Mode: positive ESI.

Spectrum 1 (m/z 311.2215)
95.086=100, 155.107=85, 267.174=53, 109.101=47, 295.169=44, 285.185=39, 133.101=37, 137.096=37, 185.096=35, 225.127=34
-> Composition C18H31O4+; not identified further. Retention 8.3 min.
Peak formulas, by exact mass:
155.107 C9H15O2+ loss of C9H16O2
137.096 C9H13O+ loss of C9H18O3
109.101 C8H13+
95.086 C7H11+

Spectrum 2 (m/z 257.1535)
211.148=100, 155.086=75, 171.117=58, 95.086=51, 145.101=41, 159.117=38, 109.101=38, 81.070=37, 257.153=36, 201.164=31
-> Formula only (level 4): ion C17H21O2+; adduct uncertain. Retention 8.3 min.
Peak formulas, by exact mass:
257.153 C17H21O2+ (precursor)
211.148 C16H19+ loss of CH2O2
201.164 C15H21+ loss of C2O2
171.117 C13H15+ loss of C4H6O2
155.086 C12H11+ loss of C5H10O2
109.101 C8H13+ loss of C9H8O2
95.086 C7H11+ loss of C10H10O2
81.070 C6H9+ loss of C11H12O2

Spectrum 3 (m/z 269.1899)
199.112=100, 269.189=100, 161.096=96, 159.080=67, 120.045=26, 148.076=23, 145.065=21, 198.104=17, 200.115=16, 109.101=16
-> Composition C19H25O+; not identified further. Retention 8.3 min.
Peak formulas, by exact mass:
269.189 C19H25O+ (precursor)
199.112 C14H15O+ loss of C5H10
198.104 C14H14O+•
161.096 C11H13O+ loss of C8H12
159.080 C11H11O+ loss of C8H14
145.065 C10H9O+ loss of C9H16
109.101 C8H13+ loss of C11H12O

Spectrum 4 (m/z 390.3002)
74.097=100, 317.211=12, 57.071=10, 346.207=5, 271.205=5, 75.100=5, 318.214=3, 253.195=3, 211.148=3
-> Composition C24H40NO3+; not identified further. Retention 8.3 min.
Peak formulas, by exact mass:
317.211 C20H29O3+ loss of C4H11N
271.205 C19H27O+ loss of C5H13NO2
57.071 C4H9+

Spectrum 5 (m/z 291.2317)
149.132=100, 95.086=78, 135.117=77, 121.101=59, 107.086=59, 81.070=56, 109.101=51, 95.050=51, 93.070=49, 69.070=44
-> Composition C19H31O2+; not identified further. Retention 8.3 min.
Peak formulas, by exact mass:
149.132 C11H17+ loss of C8H14O2
109.101 C8H13+ loss of C11H18O2
107.086 C8H11+ loss of C11H20O2
95.086 C7H11+ loss of C12H20O2
95.050 C6H7O+ loss of C13H24O
93.070 C7H9+ loss of C12H22O2
81.070 C6H9+
69.070 C5H9+

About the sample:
Source given for the study: environmental samples
Instrument: Q Exactive HF
Study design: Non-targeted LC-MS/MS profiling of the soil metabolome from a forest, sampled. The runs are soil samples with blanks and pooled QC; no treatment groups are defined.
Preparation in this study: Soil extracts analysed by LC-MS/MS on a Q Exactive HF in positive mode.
Material: forest soil
Setting: forest
Method: positive mode LC-MS/MS, Q Exactive HF
Project: Tuebingen Forest Soil Meta-Metabolome
Repository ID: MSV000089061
